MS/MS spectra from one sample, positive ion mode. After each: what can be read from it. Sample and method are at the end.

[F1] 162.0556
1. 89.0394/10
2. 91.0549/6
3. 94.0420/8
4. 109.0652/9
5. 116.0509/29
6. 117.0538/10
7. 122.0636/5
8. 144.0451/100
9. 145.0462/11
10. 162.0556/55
Main product ions: 144.0451 C9H6NO+, 116.0509 C8H6N+, 91.0549 C7H7+, 89.0394 C7H5+. Likely formula C9H7NO2 ([M+H]+, ion C9H8NO2+). Confidence 0.98. Retention time: 82 s.
Structure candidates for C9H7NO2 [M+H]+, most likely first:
2,4-Quinolinediol, Oc1cc(O)c2ccccc2n1: 0.21
2,8-Quinolinediol, O=c1ccc2cccc(O)c2[nH]1: 0.06
quinoline-2,6-diol, Oc1ccc2nc(O)ccc2c1: 0.04
7-hydroxy-1H-quinolin-2-one, O=c1ccc2ccc(O)cc2[nH]1: 0.04
not listed: 0.65

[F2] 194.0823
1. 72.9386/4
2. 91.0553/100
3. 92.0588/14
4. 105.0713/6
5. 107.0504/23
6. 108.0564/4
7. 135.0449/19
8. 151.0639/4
Main product ions: 135.0449 C8H7O2+, 107.0504 C7H7O+, 91.0553 C7H7+. Composition C10H12NO3+; not identified further. Confidence 1.00. Retention time: 139 s.

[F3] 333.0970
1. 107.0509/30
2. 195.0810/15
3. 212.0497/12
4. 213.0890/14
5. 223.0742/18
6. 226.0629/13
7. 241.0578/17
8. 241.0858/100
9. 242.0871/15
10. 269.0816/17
Assigned ions: 269.0816 C16H13O4+, 241.0858 C15H13O3+, 195.0810 C14H11O+, 107.0509 C7H7O+. Likely formula C17H16O7 ([M+H]+, ion C17H17O7+). Confidence 0.94. Retention time: 181 s.

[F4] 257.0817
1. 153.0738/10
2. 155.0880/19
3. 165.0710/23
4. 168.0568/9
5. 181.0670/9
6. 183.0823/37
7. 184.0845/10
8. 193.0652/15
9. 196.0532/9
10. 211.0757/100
Main product ions: 211.0757 C14H11O2+, 183.0823 C13H11O+, 165.0710 C13H9+. Likely formula C15H12O4 ([M+H]+, ion C15H13O4+). Confidence 0.83. Retention time: 201 s.
Structure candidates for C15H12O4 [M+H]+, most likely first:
2-pyrano[4,3-c]chromen-9-ylpropanoic acid, CC(C(=O)O)c1ccc2c(c1)C1=COC=CC1=CO2: 0.17
2-dibenzo-p-dioxin-2-ylpropanoic acid, CC(C(=O)O)c1ccc2c(c1)Oc1ccccc1O2: 0.04
not listed: 0.79

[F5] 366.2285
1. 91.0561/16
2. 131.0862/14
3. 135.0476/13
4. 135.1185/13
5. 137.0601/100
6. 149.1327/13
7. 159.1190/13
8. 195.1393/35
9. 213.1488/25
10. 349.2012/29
Peaks explained: 349.2012 C20H29O5+, 213.1488 C12H21O3+, 195.1393 C12H19O2+. Composition C20H32NO5+; not identified further. Confidence 0.98. Retention time: 231 s.

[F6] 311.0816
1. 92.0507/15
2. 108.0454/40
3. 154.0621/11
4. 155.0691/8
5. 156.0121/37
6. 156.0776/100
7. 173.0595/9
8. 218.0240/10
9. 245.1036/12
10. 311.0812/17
Fragments: 156.0776 C6H10N3O2+, 156.0121 C6H6NO2S+, 108.0454 C6H6NO+. Composition C12H15N4O4S+; not identified further. Confidence 1.00. Retention time: 234 s.

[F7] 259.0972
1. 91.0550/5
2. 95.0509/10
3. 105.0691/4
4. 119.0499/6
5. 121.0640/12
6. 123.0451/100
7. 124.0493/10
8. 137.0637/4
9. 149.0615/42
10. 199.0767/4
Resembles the [M+H]+ spectrum of 4-Methoxy-3-[(4-methoxyphenoxy)methyl]benzaldehyde (COc1ccc(OCc2cc(C=O)ccc2OC)cc1, m/z 273.1121); the precursor differs by -CH2. Ion C15H15O4+, neutral C15H14O4. Treat the relationship as a lead only. Retention time: 239 s.

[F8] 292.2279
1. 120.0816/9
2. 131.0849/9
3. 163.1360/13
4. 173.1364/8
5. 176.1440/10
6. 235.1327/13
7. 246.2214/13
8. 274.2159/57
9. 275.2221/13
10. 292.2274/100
Peaks explained: 274.2159 C18H28NO+, 246.2214 C17H28N+. Likely formula C18H29NO2 ([M+H]+, ion C18H30NO2+). Confidence 0.80. Retention time: 258 s.

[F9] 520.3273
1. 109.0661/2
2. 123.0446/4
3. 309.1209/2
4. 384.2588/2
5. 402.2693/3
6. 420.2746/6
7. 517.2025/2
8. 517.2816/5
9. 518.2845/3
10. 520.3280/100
No confident match or formula. Retention time: 262 s.

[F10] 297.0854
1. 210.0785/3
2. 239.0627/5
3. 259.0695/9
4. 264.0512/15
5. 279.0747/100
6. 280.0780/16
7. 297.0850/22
Assigned ions: 279.0747 C14H10F3N2O+, 239.0627 C11H9F2N2O2+. [M+H]+ of Flunixin (C14H11F3N2O2); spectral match. Cc1c(Nc2ncccc2C(=O)O)cccc1C(F)(F)F. Retention time: 292 s.

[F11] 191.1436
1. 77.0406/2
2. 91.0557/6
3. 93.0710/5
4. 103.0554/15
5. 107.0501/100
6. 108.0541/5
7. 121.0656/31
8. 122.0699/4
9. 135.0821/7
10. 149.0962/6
Main product ions: 149.0962 C10H13O+, 135.0821 C9H11O+, 121.0656 C8H9O+, 107.0501 C7H7O+, 103.0554 C8H7+, 91.0557 C7H7+. Composition C13H19O+; not identified further. Confidence 1.00. Retention time: 329 s.

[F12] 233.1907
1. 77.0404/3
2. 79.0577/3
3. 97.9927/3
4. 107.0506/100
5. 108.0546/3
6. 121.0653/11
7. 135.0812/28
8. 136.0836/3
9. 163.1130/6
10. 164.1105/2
Fragment formulas: 163.1130 C11H15O+, 135.0812 C9H11O+, 121.0653 C8H9O+, 107.0506 C7H7O+. Composition C16H25O+; not identified further. Confidence 1.00. Retention time: 399 s.

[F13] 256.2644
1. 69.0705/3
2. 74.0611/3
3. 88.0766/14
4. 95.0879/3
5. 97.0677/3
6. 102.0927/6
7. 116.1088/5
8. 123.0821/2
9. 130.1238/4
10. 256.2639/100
Fragments: 130.1238 C7H16NO+, 116.1088 C6H14NO+, 102.0927 C5H12NO+, 95.0879 C7H11+, 88.0766 C4H10NO+, 69.0705 C5H9+. Likely formula C16H33NO ([M+H]+, ion C16H34NO+). Likely class: Fatty Acyls. Confidence 0.99. Retention time: 463 s.

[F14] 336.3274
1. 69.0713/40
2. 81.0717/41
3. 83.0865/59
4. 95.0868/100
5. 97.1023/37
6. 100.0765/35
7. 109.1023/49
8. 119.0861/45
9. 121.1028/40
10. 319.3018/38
Main product ions: 119.0861 C9H11+, 109.1023 C8H13+, 95.0868 C7H11+, 83.0865 C6H11+. Best ion formula, uncertain: C22H42NO+. Confidence 0.80. Retention time: 520 s.

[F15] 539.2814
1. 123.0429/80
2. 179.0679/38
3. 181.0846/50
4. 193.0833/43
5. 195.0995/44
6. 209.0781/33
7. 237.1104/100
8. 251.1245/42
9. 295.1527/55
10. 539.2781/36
Unassigned. Retention time: 640 s.

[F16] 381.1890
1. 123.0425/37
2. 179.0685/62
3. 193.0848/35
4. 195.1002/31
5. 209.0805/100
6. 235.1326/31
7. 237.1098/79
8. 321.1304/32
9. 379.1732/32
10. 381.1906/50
Main product ions: 321.1304 C15H22NaO6+, 195.1002 C9H16NaO3+, 193.0848 C9H14NaO3+. Likely formula C18H30O7 ([M+Na]+, ion C18H30NaO7+). Confidence 0.91. Retention time: 678 s.

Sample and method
Species: Ceratotherium simum simum
Mass spectrometer: maXis
Study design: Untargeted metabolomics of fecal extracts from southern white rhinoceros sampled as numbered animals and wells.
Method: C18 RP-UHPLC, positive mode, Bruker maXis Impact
Material: feces
Extract: methanol
Dataset: SD Zoo - TheWilds - Maxis
